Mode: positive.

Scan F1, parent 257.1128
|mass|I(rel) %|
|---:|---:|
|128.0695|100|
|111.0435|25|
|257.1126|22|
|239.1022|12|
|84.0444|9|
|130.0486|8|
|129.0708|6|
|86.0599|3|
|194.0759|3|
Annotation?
C11H17N2O5+; most likely C11H16N2O5 as [M+H]+. No structure assigned. Class: Carboxylic acids and derivatives. RT = 31 s.
Possible structures for C11H16N2O5 [M+H]+ (probability): C=CC(=C)C(NC(=O)CCC(N)C(=O)O)C(=O)O 0.06 | 2-[[(4S)-4-amino-4-carboxybutanoyl]amino]hex-4-ynoic acid, CC#CCC(NC(=O)CCC(N)C(=O)O)C(=O)O 0.05 | C=C1CC1C(NC(=O)CCC(N)C(=O)O)C(=O)O 0.03 | other 0.86
Assigned peaks: m/z 257.1126 C11H17N2O5+ (precursor) | m/z 239.1022 C11H15N2O4+ (H2O lost) | m/z 128.0695 C6H10NO2+ (C5H7NO3 lost) | m/z 111.0435 C6H7O2+ (C5H10N2O3 lost) | m/z 84.0444 C4H6NO+ (C7H11NO4 lost)

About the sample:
Species: Homo sapiens
Instrument: maXis impact HD
Preparation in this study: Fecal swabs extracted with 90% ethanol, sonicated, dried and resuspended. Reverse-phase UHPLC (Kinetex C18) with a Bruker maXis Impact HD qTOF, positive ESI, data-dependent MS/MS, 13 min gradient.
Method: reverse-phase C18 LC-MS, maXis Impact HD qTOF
Material: stool (fecal swab)
Extract: 90% ethanol-water
Dataset: American Gut Phase 1 - Metabolomics
